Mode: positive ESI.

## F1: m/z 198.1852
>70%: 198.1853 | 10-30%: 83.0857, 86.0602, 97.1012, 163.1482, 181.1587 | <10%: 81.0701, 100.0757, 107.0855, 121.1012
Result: Level 3: related to the [M+H-H2O]+ ion of 3-hydroxylauric acid, CCCCCCCCCC(O)CC(=O)O, with +HN -O (-0.9840 Da). Ion formula C12H24NO+. Likely change: O replaced by NH (such as acid to amide). Eluted at 579 s.
Peak formulas, by exact mass: 81.0701 = C6H9+; 83.0857 = C6H11+; 86.0602 = C4H8NO+; 97.1012 = C7H13+; 100.0757 = C5H10NO+ loss of C7H14; 107.0855 = C8H11+ loss of C4H13NO; 121.1012 = C9H13+ loss of C3H11NO; 163.1482 = C12H19+ loss of H2O + NH3; 181.1587 = C12H21O+ loss of NH3; 198.1853 = C12H24NO+ (precursor)

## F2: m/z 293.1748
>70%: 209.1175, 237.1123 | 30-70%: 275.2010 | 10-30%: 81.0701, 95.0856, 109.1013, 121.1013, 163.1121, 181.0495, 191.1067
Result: The ion is C17H25O4+. Eluted at 580 s.
Peak formulas, by exact mass: 81.0701 = C6H9+; 95.0856 = C7H11+; 109.1013 = C8H13+; 121.1013 = C9H13+; 163.1121 = C11H15O+; 181.0495 = C9H9O4+; 191.1067 = C12H15O2+; 209.1175 = C12H17O3+ loss of C5H8O; 237.1123 = C13H17O4+ loss of C4H8

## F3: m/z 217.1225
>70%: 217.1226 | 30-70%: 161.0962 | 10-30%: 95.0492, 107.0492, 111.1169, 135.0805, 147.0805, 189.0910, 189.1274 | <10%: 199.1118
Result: The ion is C14H17O2+. Eluted at 581 s.
Peak formulas, by exact mass: 95.0492 = C6H7O+; 107.0492 = C7H7O+; 135.0805 = C9H11O+ loss of C5H6O; 147.0805 = C10H11O+ loss of C4H6O; 161.0962 = C11H13O+ loss of C3H4O; 189.0910 = C12H13O2+ loss of C2H4; 189.1274 = C13H17O+ loss of CO; 199.1118 = C14H15O+ loss of H2O; 217.1226 = C14H17O2+ (precursor)

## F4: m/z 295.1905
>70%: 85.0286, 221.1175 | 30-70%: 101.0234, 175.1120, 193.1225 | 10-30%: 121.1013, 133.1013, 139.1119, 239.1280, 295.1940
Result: Likely formula C17H26O4 ([M+H]+, ion C17H27O4+). Eluted at 582 s.
Peak formulas, by exact mass: 85.0286 = C4H5O2+; 101.0234 = C4H5O3+; 121.1013 = C9H13+; 133.1013 = C10H13+; 139.1119 = C9H15O+; 175.1120 = C12H15O+; 193.1225 = C12H17O2+; 221.1175 = C13H17O3+ loss of C4H10O; 239.1280 = C13H19O4+ loss of C4H8; 295.1940 = C17H27O4+ (precursor)

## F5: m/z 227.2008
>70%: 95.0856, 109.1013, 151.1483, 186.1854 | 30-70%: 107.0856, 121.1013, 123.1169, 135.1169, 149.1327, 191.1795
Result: The ion is C14H27O2+. Eluted at 583 s.
Peak formulas, by exact mass: 95.0856 = C7H11+; 107.0856 = C8H11+; 109.1013 = C8H13+; 121.1013 = C9H13+; 123.1169 = C9H15+; 149.1327 = C11H17+ loss of C3H10O2; 151.1483 = C11H19+ loss of C3H8O2; 191.1795 = C14H23+ loss of 2 H2O

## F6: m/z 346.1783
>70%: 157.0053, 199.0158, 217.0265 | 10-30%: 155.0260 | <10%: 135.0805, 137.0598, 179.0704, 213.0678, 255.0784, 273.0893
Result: Unknown. Eluted at 584 s.

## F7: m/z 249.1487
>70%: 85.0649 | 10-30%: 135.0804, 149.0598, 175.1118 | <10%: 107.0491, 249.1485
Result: The ion is C15H21O3+. Eluted at 586 s.
Peak formulas, by exact mass: 85.0649 = C5H9O+; 107.0491 = C7H7O+; 135.0804 = C9H11O+; 149.0598 = C9H9O2+; 175.1118 = C12H15O+ loss of C3H6O2; 249.1485 = C15H21O3+ (precursor)

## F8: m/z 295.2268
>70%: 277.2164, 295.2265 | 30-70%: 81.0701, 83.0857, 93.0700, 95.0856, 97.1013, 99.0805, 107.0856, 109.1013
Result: The ion is C18H31O3+. Eluted at 591 s.
Peak formulas, by exact mass: 81.0701 = C6H9+; 83.0857 = C6H11+; 93.0700 = C7H9+; 95.0856 = C7H11+; 97.1013 = C7H13+; 99.0805 = C6H11O+; 107.0856 = C8H11+; 109.1013 = C8H13+; 277.2164 = C18H29O2+ loss of H2O; 295.2265 = C18H31O3+ (precursor)

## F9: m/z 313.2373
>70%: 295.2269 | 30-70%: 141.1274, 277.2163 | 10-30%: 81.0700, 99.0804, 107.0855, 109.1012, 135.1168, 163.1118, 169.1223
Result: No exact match. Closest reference: FA 18:2;O ([M+H]+ 297.2424), shifted by +15.9949 (+O). So [M+H]+ of C18H32O4. Reads as an extra oxygen (hydroxylated or oxidized form). The scaffold is a hypothesis. Eluted at 592 s.
Peak formulas, by exact mass: 81.0700 = C6H9+; 99.0804 = C6H11O+; 107.0855 = C8H11+; 109.1012 = C8H13+; 135.1168 = C10H15+; 163.1118 = C11H15O+; 169.1223 = C10H17O2+; 277.2163 = C18H29O2+ loss of 2 H2O; 295.2269 = C18H31O3+ loss of H2O

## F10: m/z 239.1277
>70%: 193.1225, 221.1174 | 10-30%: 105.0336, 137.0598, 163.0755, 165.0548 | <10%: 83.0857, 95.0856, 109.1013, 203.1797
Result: The ion is C13H19O4+. Eluted at 595 s.
Peak formulas, by exact mass: 83.0857 = C6H11+; 95.0856 = C7H11+; 105.0336 = C7H5O+; 109.1013 = C8H13+; 137.0598 = C8H9O2+; 163.0755 = C10H11O2+ loss of C3H8O2; 165.0548 = C9H9O3+ loss of C4H10O; 193.1225 = C12H17O2+ loss of CH2O2; 221.1174 = C13H17O3+ loss of H2O

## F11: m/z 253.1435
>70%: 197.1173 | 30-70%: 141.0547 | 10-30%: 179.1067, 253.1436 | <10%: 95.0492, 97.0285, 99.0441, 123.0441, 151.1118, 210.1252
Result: The ion is C14H21O4+. Possibly formed in the source. Eluted at 596 s.
Peak formulas, by exact mass: 97.0285 = C5H5O2+; 123.0441 = C7H7O2+; 141.0547 = C7H9O3+; 179.1067 = C11H15O2+ loss of C3H6O2; 197.1173 = C11H17O3+ loss of C3H4O; 253.1436 = C14H21O4+ (precursor)

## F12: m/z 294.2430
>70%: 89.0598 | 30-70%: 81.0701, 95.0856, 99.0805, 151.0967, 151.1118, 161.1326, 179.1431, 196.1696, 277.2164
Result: The ion is C18H32NO2+. Eluted at 599 s.
Peak formulas, by exact mass: 81.0701 = C6H9+; 95.0856 = C7H11+; 99.0805 = C6H11O+; 151.1118 = C10H15O+; 161.1326 = C12H17+; 179.1431 = C12H19O+; 196.1696 = C12H22NO+ loss of C6H10O; 277.2164 = C18H29O2+ loss of NH3

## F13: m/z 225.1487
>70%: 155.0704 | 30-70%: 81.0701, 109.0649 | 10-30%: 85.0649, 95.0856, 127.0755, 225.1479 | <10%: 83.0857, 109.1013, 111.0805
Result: The ion is C13H21O3+. Eluted at 600 s.
Peak formulas, by exact mass: 81.0701 = C6H9+; 83.0857 = C6H11+; 85.0649 = C5H9O+; 95.0856 = C7H11+; 109.0649 = C7H9O+; 109.1013 = C8H13+; 111.0805 = C7H11O+; 127.0755 = C7H11O2+ loss of C6H10O; 155.0704 = C8H11O3+ loss of C5H10; 225.1479 = C13H21O3+ (precursor)

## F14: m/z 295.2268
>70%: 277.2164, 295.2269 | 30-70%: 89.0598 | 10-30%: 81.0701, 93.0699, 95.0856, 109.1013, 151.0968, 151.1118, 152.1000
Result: The ion is C18H31O3+. Eluted at 603 s.
Peak formulas, by exact mass: 81.0701 = C6H9+; 93.0699 = C7H9+; 95.0856 = C7H11+; 109.1013 = C8H13+; 151.1118 = C10H15O+; 277.2164 = C18H29O2+ loss of H2O; 295.2269 = C18H31O3+ (precursor)

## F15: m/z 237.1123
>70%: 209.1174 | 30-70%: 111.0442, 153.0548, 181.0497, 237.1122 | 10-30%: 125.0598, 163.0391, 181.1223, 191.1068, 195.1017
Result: The ion is C13H17O4+. Eluted at 604 s.
Peak formulas, by exact mass: 111.0442 = C6H7O2+; 125.0598 = C7H9O2+; 153.0548 = C8H9O3+ loss of C5H8O; 163.0391 = C9H7O3+ loss of C4H10O; 181.0497 = C9H9O4+ loss of C4H8; 181.1223 = C11H17O2+ loss of C2O2; 191.1068 = C12H15O2+ loss of CH2O2; 195.1017 = C11H15O3+ loss of C2H2O; 209.1174 = C12H17O3+ loss of CO; 237.1122 = C13H17O4+ (precursor)

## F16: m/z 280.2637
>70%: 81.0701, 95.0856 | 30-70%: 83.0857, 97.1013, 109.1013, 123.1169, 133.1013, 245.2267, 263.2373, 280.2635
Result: The ion is C18H34NO+. Likely class: Fatty Acyls. Eluted at 606 s.
Peak formulas, by exact mass: 81.0701 = C6H9+; 83.0857 = C6H11+; 95.0856 = C7H11+; 97.1013 = C7H13+; 109.1013 = C8H13+; 123.1169 = C9H15+; 133.1013 = C10H13+; 245.2267 = C18H29+ loss of H2O + NH3; 263.2373 = C18H31O+ loss of NH3; 280.2635 = C18H34NO+ (precursor)

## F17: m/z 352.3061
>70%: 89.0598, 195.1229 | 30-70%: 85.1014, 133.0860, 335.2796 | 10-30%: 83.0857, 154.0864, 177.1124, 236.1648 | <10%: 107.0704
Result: Likely formula C18H38O5 ([M+NH4]+, ion C18H42NO5+). Likely class: Organooxygen compounds. Eluted at 609 s.
Peak formulas, by exact mass: 83.0857 = C6H11+; 85.1014 = C6H13+; 107.0704 = C4H11O3+; 195.1229 = C8H19O5+; 335.2796 = C18H39O5+ loss of NH3
Structure candidates for C18H38O5 [M+NH4]+, most likely first: 2-[2-[2-(2-decoxyethoxy)ethoxy]ethoxy]ethanol, CCCCCCCCCCOCCOCCOCCOCCO: 37%; 2-[2-[2-[2-(8-methylnonoxy)ethoxy]ethoxy]ethoxy]ethanol, CC(C)CCCCCCCOCCOCCOCCOCCO: 5%; other: 58%

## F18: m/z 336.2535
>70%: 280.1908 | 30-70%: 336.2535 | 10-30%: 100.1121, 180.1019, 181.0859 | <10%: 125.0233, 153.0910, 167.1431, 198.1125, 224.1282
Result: Likely formula C20H33NO3 ([M+H]+, ion C20H34NO3+). Eluted at 611 s.
Peak formulas, by exact mass: 100.1121 = C6H14N+; 125.0233 = C6H5O3+; 167.1431 = C11H19O+; 180.1019 = C10H14NO2+; 181.0859 = C10H13O3+; 198.1125 = C10H16NO3+; 224.1282 = C12H18NO3+; 280.1908 = C16H26NO3+ loss of C4H8; 336.2535 = C20H34NO3+ (precursor)

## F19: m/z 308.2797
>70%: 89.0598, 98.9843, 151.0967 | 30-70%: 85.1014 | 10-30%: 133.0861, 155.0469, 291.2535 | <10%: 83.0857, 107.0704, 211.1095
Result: Likely formula C16H34O4 ([M+NH4]+, ion C16H38NO4+). Likely class: Organooxygen compounds. Eluted at 614 s.
Peak formulas, by exact mass: 83.0857 = C6H11+; 85.1014 = C6H13+; 107.0704 = C4H11O3+; 151.0967 = C6H15O4+; 291.2535 = C16H35O4+ loss of NH3
Structure candidates for C16H34O4 [M+NH4]+, most likely first: 2-[2-(2-decoxyethoxy)ethoxy]ethanol, CCCCCCCCCCOCCOCCOCCO: 18%; 2-[2-[2-(8-methylnonoxy)ethoxy]ethoxy]ethanol, CC(C)CCCCCCCOCCOCCOCCO: 8%; 2-[2-[2-(2-methylnonoxy)ethoxy]ethoxy]ethanol, CCCCCCCC(C)COCCOCCOCCO: 4%; 2-[2-[2-(3-methylnonoxy)ethoxy]ethoxy]ethanol, CCCCCCC(C)CCOCCOCCOCCO: 3%; other: 67%

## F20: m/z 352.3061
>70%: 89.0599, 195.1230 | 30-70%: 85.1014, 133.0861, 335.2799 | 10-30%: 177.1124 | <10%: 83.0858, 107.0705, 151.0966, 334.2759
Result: Likely formula C18H38O5 ([M+NH4]+, ion C18H42NO5+). Eluted at 615 s.
Peak formulas, by exact mass: 83.0858 = C6H11+; 85.1014 = C6H13+; 107.0705 = C4H11O3+; 151.0966 = C6H15O4+; 195.1230 = C8H19O5+; 335.2799 = C18H39O5+ loss of NH3
Structure candidates for C18H38O5 [M+NH4]+, most likely first: 2-[2-[2-(2-decoxyethoxy)ethoxy]ethoxy]ethanol, CCCCCCCCCCOCCOCCOCCOCCO: 37%; 2-[2-[2-[2-(8-methylnonoxy)ethoxy]ethoxy]ethoxy]ethanol, CC(C)CCCCCCCOCCOCCOCCOCCO: 5%; other: 58%

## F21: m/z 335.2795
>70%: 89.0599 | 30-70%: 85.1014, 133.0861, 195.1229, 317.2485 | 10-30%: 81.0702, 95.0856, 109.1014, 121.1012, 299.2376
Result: Likely formula C18H38O5 ([M+H]+, ion C18H39O5+). Likely class: Organooxygen compounds. Eluted at 615 s.
Peak formulas, by exact mass: 81.0702 = C6H9+; 85.1014 = C6H13+; 95.0856 = C7H11+; 109.1014 = C8H13+; 121.1012 = C9H13+; 195.1229 = C8H19O5+
Structure candidates for C18H38O5 [M+H]+, most likely first: 2-[2-[2-(2-decoxyethoxy)ethoxy]ethoxy]ethanol, CCCCCCCCCCOCCOCCOCCOCCO: 17%; other: 83%

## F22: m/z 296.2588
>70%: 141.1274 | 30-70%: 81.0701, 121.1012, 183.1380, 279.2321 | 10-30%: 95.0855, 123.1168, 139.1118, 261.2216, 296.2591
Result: The ion is C18H34NO2+. Eluted at 616 s.
Peak formulas, by exact mass: 81.0701 = C6H9+; 95.0855 = C7H11+; 121.1012 = C9H13+; 123.1168 = C9H15+; 139.1118 = C9H15O+; 141.1274 = C9H17O+; 183.1380 = C11H19O2+; 261.2216 = C18H29O+ loss of H2O + NH3; 279.2321 = C18H31O2+ loss of NH3; 296.2591 = C18H34NO2+ (precursor)

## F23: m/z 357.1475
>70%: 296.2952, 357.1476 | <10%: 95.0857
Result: Not annotated. Eluted at 617 s.

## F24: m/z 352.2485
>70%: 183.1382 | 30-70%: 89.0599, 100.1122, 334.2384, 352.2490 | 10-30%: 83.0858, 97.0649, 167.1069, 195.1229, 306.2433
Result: The ion is C20H34NO4+. Eluted at 618 s.
Peak formulas, by exact mass: 83.0858 = C6H11+; 97.0649 = C6H9O+; 100.1122 = C6H14N+; 167.1069 = C10H15O2+; 183.1382 = C11H19O2+; 306.2433 = C19H32NO2+ loss of CH2O2; 334.2384 = C20H32NO3+ loss of H2O; 352.2490 = C20H34NO4+ (precursor)

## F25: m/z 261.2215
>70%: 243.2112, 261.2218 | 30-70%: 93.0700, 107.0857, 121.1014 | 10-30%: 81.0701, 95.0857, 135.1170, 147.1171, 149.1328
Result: The ion is C18H29O+. Likely class: Fatty Acyls. Eluted at 621 s.
Peak formulas, by exact mass: 81.0701 = C6H9+; 93.0700 = C7H9+; 95.0857 = C7H11+; 107.0857 = C8H11+; 121.1014 = C9H13+; 135.1170 = C10H15+; 147.1171 = C11H15+; 149.1328 = C11H17+; 243.2112 = C18H27+ loss of H2O; 261.2218 = C18H29O+ (precursor)

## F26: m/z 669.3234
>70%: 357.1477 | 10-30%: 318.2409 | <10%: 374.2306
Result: No confident match or formula. Eluted at 621 s.

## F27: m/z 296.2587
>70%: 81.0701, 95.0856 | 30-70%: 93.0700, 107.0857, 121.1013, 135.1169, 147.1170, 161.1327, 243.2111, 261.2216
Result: The ion is C18H34NO2+. Eluted at 622 s.
Peak formulas, by exact mass: 81.0701 = C6H9+; 93.0700 = C7H9+; 95.0856 = C7H11+; 107.0857 = C8H11+; 121.1013 = C9H13+; 135.1169 = C10H15+; 147.1170 = C11H15+; 161.1327 = C12H17+; 243.2111 = C18H27+ loss of 2 H2O + NH3; 261.2216 = C18H29O+ loss of H2O + NH3

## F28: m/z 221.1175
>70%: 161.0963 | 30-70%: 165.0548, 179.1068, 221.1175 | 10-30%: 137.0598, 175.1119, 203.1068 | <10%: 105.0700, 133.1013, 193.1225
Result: The ion is C13H17O3+. Eluted at 623 s.
Peak formulas, by exact mass: 133.1013 = C10H13+ loss of C3H4O3; 137.0598 = C8H9O2+ loss of C5H8O; 161.0963 = C11H13O+ loss of C2H4O2; 165.0548 = C9H9O3+ loss of C4H8; 175.1119 = C12H15O+ loss of CH2O2; 179.1068 = C11H15O2+ loss of C2H2O; 193.1225 = C12H17O2+ loss of CO; 203.1068 = C13H15O2+ loss of H2O; 221.1175 = C13H17O3+ (precursor)

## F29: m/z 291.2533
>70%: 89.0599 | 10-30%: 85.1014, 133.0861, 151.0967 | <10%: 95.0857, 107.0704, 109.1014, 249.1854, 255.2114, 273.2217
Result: Likely formula C16H34O4 ([M+H]+, ion C16H35O4+). Likely class: Organooxygen compounds. Eluted at 623 s.
Peak formulas, by exact mass: 85.1014 = C6H13+; 95.0857 = C7H11+; 107.0704 = C4H11O3+; 109.1014 = C8H13+; 151.0967 = C6H15O4+
Structure candidates for C16H34O4 [M+H]+, most likely first: 2-[2-(2-decoxyethoxy)ethoxy]ethanol, CCCCCCCCCCOCCOCCOCCO: 30%; 2-[2-[2-(8-methylnonoxy)ethoxy]ethoxy]ethanol, CC(C)CCCCCCCOCCOCCOCCO: 16%; 2-[2-[2-(7-methylnonoxy)ethoxy]ethoxy]ethanol, CCC(C)CCCCCCOCCOCCOCCO: 6%; 2-[2-[2-(3-methylnonoxy)ethoxy]ethoxy]ethanol, CCCCCCC(C)CCOCCOCCOCCO: 6%; other: 42%

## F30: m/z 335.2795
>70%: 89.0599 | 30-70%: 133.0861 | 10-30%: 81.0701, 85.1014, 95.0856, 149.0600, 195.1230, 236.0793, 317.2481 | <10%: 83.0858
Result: Likely formula C18H38O5 ([M+H]+, ion C18H39O5+). Likely class: Organooxygen compounds. Eluted at 624 s.
Peak formulas, by exact mass: 81.0701 = C6H9+; 83.0858 = C6H11+; 85.1014 = C6H13+; 95.0856 = C7H11+; 195.1230 = C8H19O5+
Structure candidates for C18H38O5 [M+H]+, most likely first: 2-[2-[2-(2-decoxyethoxy)ethoxy]ethoxy]ethanol, CCCCCCCCCCOCCOCCOCCOCCO: 30%; 2-[2-[2-[2-(3-methylnonoxy)ethoxy]ethoxy]ethoxy]ethanol, CCCCCCC(C)CCOCCOCCOCCOCCO: 7%; 2-[2-[2-[2-(8-methylnonoxy)ethoxy]ethoxy]ethoxy]ethanol, CC(C)CCCCCCCOCCOCCOCCOCCO: 6%; 2-[2-[2-[2-(7-methylnonoxy)ethoxy]ethoxy]ethoxy]ethanol, CCC(C)CCCCCCOCCOCCOCCOCCO: 3%; other: 54%

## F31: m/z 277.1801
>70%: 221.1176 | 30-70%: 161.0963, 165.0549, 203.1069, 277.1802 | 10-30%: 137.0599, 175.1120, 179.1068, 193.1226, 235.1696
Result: The ion is C17H25O3+. Eluted at 624 s.
Peak formulas, by exact mass: 137.0599 = C8H9O2+; 161.0963 = C11H13O+; 165.0549 = C9H9O3+; 175.1120 = C12H15O+; 179.1068 = C11H15O2+ loss of C6H10O; 193.1226 = C12H17O2+ loss of C5H8O; 203.1069 = C13H15O2+ loss of C4H10O; 221.1176 = C13H17O3+ loss of C4H8; 235.1696 = C15H23O2+ loss of C2H2O; 277.1802 = C17H25O3+ (precursor)
Structure candidates for C17H24O3 [M+H]+, most likely first: CC(C)(C)C1=CC(=CC(=O)CO)C=C(C(C)(C)C)C1=O: 10%; other: 90%

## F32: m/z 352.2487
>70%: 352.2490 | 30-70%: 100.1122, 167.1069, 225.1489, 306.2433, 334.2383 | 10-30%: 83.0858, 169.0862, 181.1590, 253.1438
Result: The ion is C20H34NO4+. Eluted at 625 s.
Peak formulas, by exact mass: 83.0858 = C6H11+; 100.1122 = C6H14N+; 167.1069 = C10H15O2+; 169.0862 = C9H13O3+; 181.1590 = C12H21O+; 225.1489 = C13H21O3+; 253.1438 = C14H21O4+ loss of C6H13N; 306.2433 = C19H32NO2+ loss of CH2O2; 334.2383 = C20H32NO3+ loss of H2O; 352.2490 = C20H34NO4+ (precursor)

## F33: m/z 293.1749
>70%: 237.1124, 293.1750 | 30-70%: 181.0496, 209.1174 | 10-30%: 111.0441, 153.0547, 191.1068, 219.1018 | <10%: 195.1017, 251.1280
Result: The ion is C17H25O4+. Eluted at 627 s.
Peak formulas, by exact mass: 111.0441 = C6H7O2+; 153.0547 = C8H9O3+; 181.0496 = C9H9O4+; 191.1068 = C12H15O2+; 195.1017 = C11H15O3+ loss of C6H10O; 209.1174 = C12H17O3+ loss of C5H8O; 219.1018 = C13H15O3+ loss of C4H10O; 237.1124 = C13H17O4+ loss of C4H8; 251.1280 = C14H19O4+ loss of C3H6; 293.1750 = C17H25O4+ (precursor)

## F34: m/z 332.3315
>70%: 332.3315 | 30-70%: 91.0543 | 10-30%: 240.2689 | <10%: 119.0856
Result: [M]+ of C23H42N: Benzyl-dimethyl-tetradecylammonium, CCCCCCCCCCCCCC[N+](C)(C)Cc1ccccc1, or an isomer much like it. Likely class: Benzene and substituted derivatives. Eluted at 634 s.
Peak formulas, by exact mass: 91.0543 = C7H7+; 119.0856 = C9H11+; 240.2689 = C16H34N+ loss of C7H8; 332.3315 = C23H42N+ (precursor)
Structure candidates for C23H42N [M]+, most likely first: Benzyl-dimethyl-tetradecylammonium, CCCCCCCCCCCCCC[N+](C)(C)Cc1ccccc1: 99%; other: 1%

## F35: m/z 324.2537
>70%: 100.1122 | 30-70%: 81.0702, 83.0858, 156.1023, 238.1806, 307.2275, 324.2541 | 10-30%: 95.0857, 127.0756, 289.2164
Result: Ion formula probably C19H34NO3+. This ion alone may not settle the call. Eluted at 634 s.
Peak formulas, by exact mass: 81.0702 = C6H9+; 83.0858 = C6H11+; 95.0857 = C7H11+; 100.1122 = C6H14N+; 127.0756 = C7H11O2+; 156.1023 = C8H14NO2+; 238.1806 = C14H24NO2+ loss of C5H10O; 289.2164 = C19H29O2+ loss of H2O + NH3; 307.2275 = C19H31O3+ loss of NH3; 324.2541 = C19H34NO3+ (precursor)

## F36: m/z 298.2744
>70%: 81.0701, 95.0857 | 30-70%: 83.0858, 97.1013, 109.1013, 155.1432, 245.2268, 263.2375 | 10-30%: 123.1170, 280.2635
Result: The ion is C18H36NO2+. Likely class: Fatty Acyls. Eluted at 635 s.
Peak formulas, by exact mass: 81.0701 = C6H9+; 83.0858 = C6H11+; 95.0857 = C7H11+; 97.1013 = C7H13+; 109.1013 = C8H13+; 123.1170 = C9H15+; 155.1432 = C10H19O+; 245.2268 = C18H29+ loss of 2 H2O + NH3; 263.2375 = C18H31O+ loss of H2O + NH3; 280.2635 = C18H34NO+ loss of H2O

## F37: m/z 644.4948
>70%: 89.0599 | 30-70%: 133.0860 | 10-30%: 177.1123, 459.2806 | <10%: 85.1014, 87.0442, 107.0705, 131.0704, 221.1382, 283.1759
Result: Level 3: related to the [M+NH4]+ ion of Polidocanol, CCCCCCCCCCCCOCCOCCOCCOCCOCCOCCOCCOCCOCCO, with +C2H4O (+44.0262 Da). Ion C32H70NO11+, neutral C32H66O11. The formula is firmer than the structure. Eluted at 635 s.
Peak formulas, by exact mass: 85.1014 = C6H13+; 87.0442 = C4H7O2+; 89.0599 = C4H9O2+; 107.0705 = C4H11O3+; 131.0704 = C6H11O3+; 133.0860 = C6H13O3+; 177.1123 = C8H17O4+; 221.1382 = C10H21O5+; 283.1759 = C12H27O7+; 459.2806 = C20H43O11+

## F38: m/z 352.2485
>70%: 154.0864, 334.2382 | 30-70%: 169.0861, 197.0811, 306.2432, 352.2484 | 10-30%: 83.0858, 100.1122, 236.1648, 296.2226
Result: The ion is C20H34NO4+. Eluted at 636 s.
Peak formulas, by exact mass: 83.0858 = C6H11+; 100.1122 = C6H14N+; 154.0864 = C8H12NO2+; 169.0861 = C9H13O3+; 197.0811 = C10H13O4+; 236.1648 = C14H22NO2+; 296.2226 = C17H30NO3+ loss of C3H4O; 306.2432 = C19H32NO2+ loss of CH2O2; 334.2382 = C20H32NO3+ loss of H2O; 352.2484 = C20H34NO4+ (precursor)

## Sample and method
Source given for the study: environmental samples
Acquired on: Q Exactive
Study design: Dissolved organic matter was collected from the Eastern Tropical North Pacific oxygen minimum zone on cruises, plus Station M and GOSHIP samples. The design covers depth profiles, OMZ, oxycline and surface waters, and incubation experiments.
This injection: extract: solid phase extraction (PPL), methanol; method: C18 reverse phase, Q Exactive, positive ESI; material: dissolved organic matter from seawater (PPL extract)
Dataset: Lab ETNP 2017 and 2018
